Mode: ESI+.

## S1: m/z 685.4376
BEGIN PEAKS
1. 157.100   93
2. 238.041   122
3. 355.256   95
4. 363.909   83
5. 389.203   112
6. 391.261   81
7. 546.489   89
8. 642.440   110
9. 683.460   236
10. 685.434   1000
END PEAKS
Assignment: Not annotated. Observed at 11.0 min.

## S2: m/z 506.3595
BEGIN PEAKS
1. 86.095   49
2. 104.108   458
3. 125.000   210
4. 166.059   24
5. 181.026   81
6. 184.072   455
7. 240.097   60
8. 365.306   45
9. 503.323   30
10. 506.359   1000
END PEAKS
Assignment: Lipid LPC O-18:2 (C26H52NO6P, [M+H]+); chains and positions are not fixed. Observed at 8.1 min.
Peak formulas, by exact mass: 86.095 C5H12N+ | 104.108 C5H14NO+ | 125.000 C2H6O4P+ | 184.072 C5H15NO4P+ | 240.097 C8H19NO5P+ | 365.306 C23H41O3+ (C3H12NO3P lost) | 506.359 C26H53NO6P+ precursor

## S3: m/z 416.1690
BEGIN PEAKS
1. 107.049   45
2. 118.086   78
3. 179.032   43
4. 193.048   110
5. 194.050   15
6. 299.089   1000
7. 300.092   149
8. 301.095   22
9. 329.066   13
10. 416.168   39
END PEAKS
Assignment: The ion is C22H26NO7+. Observed at 3.3 min.
Peak formulas, by exact mass: 107.049 C7H7O+ | 118.086 C5H12NO2+ | 179.032 C9H7O4+ | 193.048 C10H9O4+ | 299.089 C17H15O5+ (C5H11NO2 lost) | 416.168 C22H26NO7+ precursor

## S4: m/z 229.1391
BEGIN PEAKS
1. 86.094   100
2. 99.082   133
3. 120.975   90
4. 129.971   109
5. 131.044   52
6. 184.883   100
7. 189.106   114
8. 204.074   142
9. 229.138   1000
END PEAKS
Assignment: Not annotated. Observed at 11.9 min.

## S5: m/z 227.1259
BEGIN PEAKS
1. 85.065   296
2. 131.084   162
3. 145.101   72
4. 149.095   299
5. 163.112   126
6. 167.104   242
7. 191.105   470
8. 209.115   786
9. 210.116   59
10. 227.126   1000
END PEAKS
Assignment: C12H18O4, [M+H]+: 12-hydroxyjasmonic acid or an isomer (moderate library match). O=C(O)CC1CCC(=O)C1CC=CCCO. Class: Lipids and lipid-like molecules / Fatty Acyls. Observed at 2.7 min.
Peak formulas, by exact mass: 85.065 C5H9O+ (C7H10O3 lost) | 131.084 C10H11+ (C2H8O4 lost) | 145.101 C11H13+ (CH6O4 lost) | 149.095 C10H13O+ (C2H6O3 lost) | 163.112 C11H15O+ (CH2O2 + H2O lost) | 191.105 C12H15O2+ (2 H2O lost) | 209.115 C12H17O3+ (H2O lost) | 227.126 C12H19O4+ precursor

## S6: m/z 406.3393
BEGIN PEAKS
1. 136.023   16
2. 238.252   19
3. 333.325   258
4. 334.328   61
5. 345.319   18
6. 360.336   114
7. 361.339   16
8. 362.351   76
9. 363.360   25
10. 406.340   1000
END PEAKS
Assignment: Ion C24H44N3O2+, likely [M+H]+ of C24H43N3O2; structure open. Class: Carboxylic acids and derivatives. Observed at 7.0 min.
Peak formulas, by exact mass: 238.252 C16H32N+ (C8H12N2O2 lost) | 333.325 C22H41N2+ (C2H3NO2 lost) | 360.336 C23H42N3+ (CH2O2 lost) | 362.351 C23H44N3+ (CO2 lost) | 406.340 C24H44N3O2+ precursor

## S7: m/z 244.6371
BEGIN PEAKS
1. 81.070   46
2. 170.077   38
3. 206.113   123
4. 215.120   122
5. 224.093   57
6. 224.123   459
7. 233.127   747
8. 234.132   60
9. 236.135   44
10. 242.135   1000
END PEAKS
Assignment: No confident match or formula. Observed at 5.8 min.

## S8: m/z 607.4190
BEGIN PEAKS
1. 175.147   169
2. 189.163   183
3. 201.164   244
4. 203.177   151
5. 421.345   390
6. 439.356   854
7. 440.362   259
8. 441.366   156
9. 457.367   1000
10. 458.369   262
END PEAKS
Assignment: Ion C35H59O8+, likely [M+H]+ of C35H58O8; structure open. Class: Prenol lipids. Observed at 6.0 min.
Peak formulas, by exact mass: 175.147 C13H19+ | 189.163 C14H21+ | 201.164 C15H21+ | 203.177 C15H23+ | 439.356 C30H47O2+ (C5H12O6 lost) | 441.366 C30H49O2+ (C5H10O6 lost) | 457.367 C30H49O3+ (C5H10O5 lost)

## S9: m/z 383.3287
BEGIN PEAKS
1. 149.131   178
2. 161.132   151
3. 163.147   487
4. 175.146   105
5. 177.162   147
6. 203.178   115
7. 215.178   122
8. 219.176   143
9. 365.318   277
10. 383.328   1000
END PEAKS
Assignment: The ion is C27H43O+. Observed at 8.6 min.
Peak formulas, by exact mass: 149.131 C11H17+ | 161.132 C12H17+ | 163.147 C12H19+ | 175.146 C13H19+ | 177.162 C13H21+ | 203.178 C15H23+ (C12H20O lost) | 215.178 C16H23+ (C11H20O lost) | 365.318 C27H41+ (H2O lost)

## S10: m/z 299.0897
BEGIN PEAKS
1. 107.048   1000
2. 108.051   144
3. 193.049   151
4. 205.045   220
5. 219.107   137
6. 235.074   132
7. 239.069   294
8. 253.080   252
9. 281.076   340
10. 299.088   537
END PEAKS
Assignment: The ion is C17H15O5+. Observed at 3.6 min.
Peak formulas, by exact mass: 107.048 C7H7O+ (C10H8O4 lost) | 193.049 C10H9O4+ (C7H6O lost) | 235.074 C16H11O2+ (CH2O2 + H2O lost) | 239.069 C15H11O3+ (C2H4O2 lost) | 299.088 C17H15O5+ precursor
Chance of each structure for C17H14O5 [M+H]+: O=C1C=C(c2ccc(O)cc2O)C(Cc2ccc(O)cc2)O1 (13%) | something else (87%)

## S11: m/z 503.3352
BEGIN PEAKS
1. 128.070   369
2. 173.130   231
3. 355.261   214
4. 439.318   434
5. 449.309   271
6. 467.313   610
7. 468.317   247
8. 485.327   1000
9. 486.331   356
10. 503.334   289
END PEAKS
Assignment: The ion is C30H47O6+. Observed at 5.9 min.
Peak formulas, by exact mass: 355.261 C24H35O2+ (C6H12O4 lost) | 439.318 C29H43O3+ (CH2O2 + H2O lost) | 467.313 C30H43O4+ (2 H2O lost) | 485.327 C30H45O5+ (H2O lost) | 503.334 C30H47O6+ precursor

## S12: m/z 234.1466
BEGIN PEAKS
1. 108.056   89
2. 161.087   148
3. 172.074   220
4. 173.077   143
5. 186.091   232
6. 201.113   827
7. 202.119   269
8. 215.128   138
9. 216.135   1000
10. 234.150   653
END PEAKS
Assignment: The ion is C14H20NO2+. Observed at 3.3 min.
Peak formulas, by exact mass: 172.074 C11H10NO+ (C3H10O lost) | 186.091 C12H12NO+ (C2H8O lost) | 216.135 C14H18NO+ (H2O lost) | 234.150 C14H20NO2+ precursor

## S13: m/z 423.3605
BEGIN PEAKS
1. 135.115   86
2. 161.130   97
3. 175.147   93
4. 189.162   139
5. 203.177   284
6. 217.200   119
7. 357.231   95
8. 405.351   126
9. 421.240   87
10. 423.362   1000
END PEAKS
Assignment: The ion is C30H47O+. Class: Prenol lipids. Observed at 8.6 min.
Peak formulas, by exact mass: 135.115 C10H15+ | 161.130 C12H17+ | 175.147 C13H19+ | 189.162 C14H21+ | 203.177 C15H23+ | 405.351 C30H45+ (H2O lost) | 423.362 C30H47O+ precursor

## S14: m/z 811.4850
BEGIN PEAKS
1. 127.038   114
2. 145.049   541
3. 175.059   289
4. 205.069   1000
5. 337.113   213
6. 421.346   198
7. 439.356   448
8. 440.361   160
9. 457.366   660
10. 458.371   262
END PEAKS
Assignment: Ion C43H71O14+, likely [M+H]+ of C43H70O14; structure open. Class: Prenol lipids. Observed at 5.9 min.
Peak formulas, by exact mass: 127.038 C6H7O3+ | 145.049 C6H9O4+ | 175.059 C7H11O5+ | 205.069 C8H13O6+ | 337.113 C13H21O10+ | 421.346 C30H45O+ | 439.356 C30H47O2+ | 457.366 C30H49O3+

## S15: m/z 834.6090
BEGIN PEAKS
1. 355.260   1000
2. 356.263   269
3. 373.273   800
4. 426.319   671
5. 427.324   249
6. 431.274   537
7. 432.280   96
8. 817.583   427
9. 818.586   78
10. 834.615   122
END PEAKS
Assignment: The ion is C48H84NO10+. Class: Steroids and steroid derivatives. Observed at 5.9 min.
Peak formulas, by exact mass: 355.260 C24H35O2+ | 373.273 C24H37O3+ | 426.319 C24H44NO5+ | 817.583 C48H81O10+ (NH3 lost)

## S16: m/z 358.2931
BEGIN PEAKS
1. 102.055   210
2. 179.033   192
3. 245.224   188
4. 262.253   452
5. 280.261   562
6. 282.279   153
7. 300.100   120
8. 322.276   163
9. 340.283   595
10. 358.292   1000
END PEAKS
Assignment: The ion is C20H40NO4+. Observed at 7.2 min.
Peak formulas, by exact mass: 102.055 C4H8NO2+ | 245.224 C18H29+ (C2H11NO4 lost) | 262.253 C18H32N+ (C2H8O4 lost) | 280.261 C18H34NO+ (C2H6O3 lost) | 282.279 C18H36NO+ (C2H4O3 lost) | 340.283 C20H38NO3+ (H2O lost) | 358.292 C20H40NO4+ precursor

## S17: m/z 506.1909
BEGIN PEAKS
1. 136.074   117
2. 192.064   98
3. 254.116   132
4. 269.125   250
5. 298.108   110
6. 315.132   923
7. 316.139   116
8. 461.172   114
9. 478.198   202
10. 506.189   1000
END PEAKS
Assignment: Ion C27H28N3O7+, likely [M+H]+ of C27H27N3O7; structure open. Class: Carboxylic acids and derivatives. Observed at 2.5 min.
Peak formulas, by exact mass: 136.074 C8H10NO+ | 192.064 C10H10NO3+ | 254.116 C16H16NO2+ | 298.108 C17H16NO4+ | 315.132 C17H19N2O4+ (C10H9NO3 lost) | 461.172 C26H25N2O6+ (CH3NO lost) | 478.198 C26H28N3O6+ (CO lost) | 506.189 C27H28N3O7+ precursor
Chance of each structure for C27H27N3O7 [M+H]+: NC1Cc2ccc(O)c(c2)Oc2ccc(cc2)CC(C(=O)O)NC(=O)C(Cc2ccc(O)cc2)NC1=O (in silico) (14%) | NC1Cc2ccc(cc2)Oc2cc(ccc2O)CC(C(=O)O)N=C(O)C(Cc2ccc(O)cc2)N=C1O (in silico) (3%) | something else (83%)

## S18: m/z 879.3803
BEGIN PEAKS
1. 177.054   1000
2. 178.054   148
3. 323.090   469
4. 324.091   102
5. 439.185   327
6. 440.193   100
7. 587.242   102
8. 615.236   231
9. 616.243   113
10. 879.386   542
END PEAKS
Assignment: No annotation. Observed at 4.6 min.

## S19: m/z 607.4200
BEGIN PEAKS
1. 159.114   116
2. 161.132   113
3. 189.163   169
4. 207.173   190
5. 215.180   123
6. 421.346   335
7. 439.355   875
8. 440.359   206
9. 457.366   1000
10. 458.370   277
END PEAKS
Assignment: Ion C35H59O8+, likely [M+H]+ of C35H58O8; structure open. Class: Prenol lipids. Observed at 5.6 min.
Peak formulas, by exact mass: 161.132 C12H17+ | 189.163 C14H21+ | 207.173 C14H23O+ | 215.180 C16H23+ | 439.355 C30H47O2+ (C5H12O6 lost) | 457.366 C30H49O3+ (C5H10O5 lost)

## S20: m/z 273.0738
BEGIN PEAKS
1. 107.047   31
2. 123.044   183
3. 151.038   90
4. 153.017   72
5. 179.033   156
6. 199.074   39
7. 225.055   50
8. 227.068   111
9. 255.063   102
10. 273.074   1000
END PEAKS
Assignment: Ion C15H13O5+, likely [M+H]+ of C15H12O5; structure open. Class: Isoflavonoids. Observed at 4.2 min.
Peak formulas, by exact mass: 107.047 C7H7O+ (C8H6O4 lost) | 123.044 C7H7O2+ (C8H6O3 lost) | 151.038 C8H7O3+ (C7H6O2 lost) | 153.017 C7H5O4+ (C8H8O lost) | 179.033 C9H7O4+ (C6H6O lost) | 199.074 C13H11O2+ (C2H2O3 lost) | 225.055 C14H9O3+ (CH4O2 lost) | 227.068 C14H11O3+ (CH2O2 lost) | 255.063 C15H11O4+ (H2O lost) | 273.074 C15H13O5+ precursor
Chance of each structure for C15H12O5 [M+H]+: BIDD:ER0071, O=C1c2c(O)cc(O)cc2OCC1c1ccc(O)cc1 (52%) | 6-Hydroxydihydrodaidzein, O=C1c2cc(O)c(O)cc2OCC1c1ccc(O)cc1 (18%) | 8-Hydroxydihydrodaidzein, O=C1c2ccc(O)c(O)c2OCC1c1ccc(O)cc1 (5%) | 7,8-dihydroxy-3-(4-hydroxyphenyl)-3,4-dihydrochromen-2-one, O=C1Oc2c(ccc(O)c2O)CC1c1ccc(O)cc1 (4%) | something else (21%)

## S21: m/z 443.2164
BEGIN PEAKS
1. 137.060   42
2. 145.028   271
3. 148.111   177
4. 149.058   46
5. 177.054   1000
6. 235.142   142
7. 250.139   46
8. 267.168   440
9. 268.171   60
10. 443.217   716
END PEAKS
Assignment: The ion is C24H31N2O6+. Class: Cinnamic acids and derivatives. Observed at 3.8 min.
Peak formulas, by exact mass: 137.060 C8H9O2+ | 145.028 C9H5O2+ | 148.111 C10H14N+ | 149.058 C9H9O2+ | 177.054 C10H9O3+ | 235.142 C13H19N2O2+ | 267.168 C14H23N2O3+ (C10H8O3 lost) | 443.217 C24H31N2O6+ precursor

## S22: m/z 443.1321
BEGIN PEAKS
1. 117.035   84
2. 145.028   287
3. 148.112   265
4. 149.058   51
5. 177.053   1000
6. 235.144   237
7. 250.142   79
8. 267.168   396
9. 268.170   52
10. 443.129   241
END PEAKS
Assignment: Ion C21H24NaO9+, likely [M+Na]+ of C21H24O9; structure open. Class: Cinnamic acids and derivatives. Observed at 3.8 min.
Peak formulas, by exact mass: 145.028 C9H5O2+ | 443.129 C21H24NaO9+ precursor

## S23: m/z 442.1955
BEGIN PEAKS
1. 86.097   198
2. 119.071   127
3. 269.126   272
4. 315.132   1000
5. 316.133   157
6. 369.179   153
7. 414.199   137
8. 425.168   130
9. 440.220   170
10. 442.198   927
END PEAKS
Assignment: Ion C23H28N3O6+, likely [M+H]+ of C23H27N3O6; structure open. Class: Carboxylic acids and derivatives. Observed at 2.4 min.
Peak formulas, by exact mass: 86.097 C5H12N+ | 269.126 C16H17N2O2+ (C7H11NO4 lost) | 315.132 C17H19N2O4+ (C6H9NO2 lost) | 316.133 C21H18NO2+ (C2H10N2O4 lost) | 369.179 C21H25N2O4+ (C2H3NO2 lost) | 414.199 C22H28N3O5+ (CO lost) | 425.168 C23H25N2O6+ (NH3 lost) | 442.198 C23H28N3O6+ precursor
Chance of each structure for C23H27N3O6 [M+H]+: CC(C)C1NC(=O)C(N)Cc2ccc(O)c(c2)Oc2ccc(cc2)CC(C(=O)O)NC1=O (in silico) (17%) | something else (83%)

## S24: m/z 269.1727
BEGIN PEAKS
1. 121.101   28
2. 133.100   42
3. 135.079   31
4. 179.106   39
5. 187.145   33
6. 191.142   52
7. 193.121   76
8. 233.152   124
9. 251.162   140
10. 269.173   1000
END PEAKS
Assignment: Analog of 14-Hydroxy-Parthenolide (C=C1C(=O)OC2C1CCC(CO)=CCCC1(C)OC21); mass difference +4.0313, +H4. That gives C15H24O4 ([M+H]+). The link is tentative. Observed at 2.5 min.
Peak formulas, by exact mass: 121.101 C9H13+ (C6H12O4 lost) | 133.100 C10H13+ (C5H12O4 lost) | 135.079 C9H11O+ (C6H14O3 lost) | 191.142 C13H19O+ (C2H6O3 lost) | 193.121 C12H17O2+ (C3H8O2 lost) | 233.152 C15H21O2+ (2 H2O lost) | 251.162 C15H23O3+ (H2O lost) | 269.173 C15H25O4+ precursor

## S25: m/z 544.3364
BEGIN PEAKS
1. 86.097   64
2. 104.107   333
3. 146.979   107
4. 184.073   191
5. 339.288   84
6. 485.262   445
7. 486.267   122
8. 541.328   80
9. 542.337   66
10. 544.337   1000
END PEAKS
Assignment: The ion is C26H52NNaO7P+. Class: Glycerophospholipids. Observed at 7.8 min.
Peak formulas, by exact mass: 86.097 C5H12N+ | 104.107 C5H14NO+ | 485.262 C23H43NaO7P+ (C3H9N lost) | 544.337 C26H52NNaO7P+ precursor

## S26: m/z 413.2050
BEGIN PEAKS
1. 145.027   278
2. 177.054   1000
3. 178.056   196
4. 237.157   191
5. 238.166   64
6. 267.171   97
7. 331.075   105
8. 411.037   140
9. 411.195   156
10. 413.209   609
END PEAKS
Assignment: Ion C23H29N2O5+, likely [M+H]+ of C23H28N2O5; structure open. Class: Cinnamic acids and derivatives. Observed at 3.7 min.
Peak formulas, by exact mass: 145.027 C9H5O2+ | 177.054 C10H9O3+ | 237.157 C13H21N2O2+ (C10H8O3 lost) | 413.209 C23H29N2O5+ precursor
Chance of each structure for C23H28N2O5 [M+H]+: COc1cc(C=CC(=O)NCCCCNC(=O)CCc2ccc(O)cc2)ccc1O (in silico) (14%) | something else (86%)

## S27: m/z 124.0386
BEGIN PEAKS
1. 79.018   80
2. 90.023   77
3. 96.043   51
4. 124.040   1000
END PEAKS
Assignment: Ion C6H6NO2+, likely [M+H]+ of C6H5NO2; structure open. Observed at 8.8 min.
Peak formulas, by exact mass: 79.018 C5H3O+ (CH3NO lost) | 96.043 C5H6NO+ (CO lost) | 124.040 C6H6NO2+ precursor
Chance of each structure for C6H5NO2 [M+H]+: Picolinic acid, O=C(O)c1ccccn1 (36%) | 3-aminocyclohexa-3,5-diene-1,2-dione, NC1=CC=CC(=O)C1=O (6%) | 7H-1,4-oxazepin-2-ylidenemethanone, O=C=C1C=NC=CCO1 (4%) | something else (54%)

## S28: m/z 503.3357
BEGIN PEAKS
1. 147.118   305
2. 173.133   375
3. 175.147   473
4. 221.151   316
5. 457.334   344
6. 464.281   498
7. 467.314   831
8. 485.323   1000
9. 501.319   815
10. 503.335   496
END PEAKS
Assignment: The ion is C30H47O6+. Observed at 5.2 min.
Peak formulas, by exact mass: 173.133 C13H17+ | 175.147 C13H19+ | 221.151 C14H21O2+ | 467.314 C30H43O4+ (2 H2O lost) | 485.323 C30H45O5+ (H2O lost) | 503.335 C30H47O6+ precursor
Chance of each structure for C30H46O6 [M+H]+: ilexgeninA, CC1CCC2(C(=O)O)CCC3(C)C(=CCC4C5(C)CCC(O)C(C)(C(=O)O)C5CCC43C)C2C1(C)O (8%) | 16-Hydroxygypsogenic acid, CC1(C)CCC2(C(=O)O)C(O)CC3(C)C(=CCC4C5(C)CCC(O)C(C)(C(=O)O)C5CCC43C)C2C1 (4%) | something else (88%)

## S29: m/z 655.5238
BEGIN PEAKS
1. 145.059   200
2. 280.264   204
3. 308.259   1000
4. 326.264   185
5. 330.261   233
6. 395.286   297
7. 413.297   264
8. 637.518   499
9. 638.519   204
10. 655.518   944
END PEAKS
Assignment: Ion C37H71N2O7+, likely [M+H]+ of C37H70N2O7; structure open. Class: Carboxylic acids and derivatives. Observed at 13.1 min.
Peak formulas, by exact mass: 145.059 C5H9N2O3+ | 280.264 C18H34NO+ | 308.259 C19H34NO2+ | 326.264 C19H36NO3+ | 330.261 C18H36NO4+ | 395.286 C22H39N2O4+ | 413.297 C22H41N2O5+ | 655.518 C37H71N2O7+ precursor
Chance of each structure for C37H70N2O7 [M+H]+: CC(C)CCCCCCCCCCCC(=O)OC(CCCCCCCCCCCC(C)C)CC(=O)NCC(=O)NC(CO)C(=O)O (44%) | NAGlySer 15:0/17:0, CCCCCCCCCCCCCCC(=O)OC(CCCCCCCC)CCCCCCCC(=O)NCC(=O)NC(CO)C(=O)O (11%) | CCCC(C)CCCCCCCCCC(CC(=O)NCC(=O)NC(CO)C(=O)O)OC(=O)CCCCCCCCCCCC(C)C (5%) | something else (40%)

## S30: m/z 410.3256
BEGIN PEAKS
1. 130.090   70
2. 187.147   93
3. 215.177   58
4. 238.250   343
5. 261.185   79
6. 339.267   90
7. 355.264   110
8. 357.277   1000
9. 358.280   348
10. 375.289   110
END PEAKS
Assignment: The ion is C24H44NO4+. Class: Steroids and steroid derivatives. Observed at 6.9 min.
Peak formulas, by exact mass: 187.147 C14H19+ | 215.177 C16H23+ (C8H21NO4 lost) | 238.250 C16H32N+ (C8H12O4 lost) | 339.267 C24H35O+ (H9NO3 lost) | 357.277 C24H37O2+ (2 H2O + NH3 lost) | 375.289 C24H39O3+ (H2O + NH3 lost)

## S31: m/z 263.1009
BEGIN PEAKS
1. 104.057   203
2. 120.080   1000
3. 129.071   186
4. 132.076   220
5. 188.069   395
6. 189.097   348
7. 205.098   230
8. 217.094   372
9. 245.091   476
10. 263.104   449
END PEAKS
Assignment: Ion C13H15N2O4+, likely [M+H]+ of C13H14N2O4; structure open. Observed at 2.1 min.
Peak formulas, by exact mass: 120.080 C8H10N+ (C5H5NO4 lost) | 188.069 C11H10NO2+ (C2H5NO2 lost) | 205.098 C11H13N2O2+ (C2H2O2 lost) | 217.094 C12H13N2O2+ (CH2O2 lost) | 245.091 C13H13N2O3+ (H2O lost) | 263.104 C13H15N2O4+ precursor

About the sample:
Organism or sample type: Mus musculus
Instrument: maXis
Preparation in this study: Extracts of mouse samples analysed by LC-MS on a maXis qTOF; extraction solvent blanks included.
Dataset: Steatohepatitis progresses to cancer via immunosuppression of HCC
Tags: HCC, NAFLD, NASH
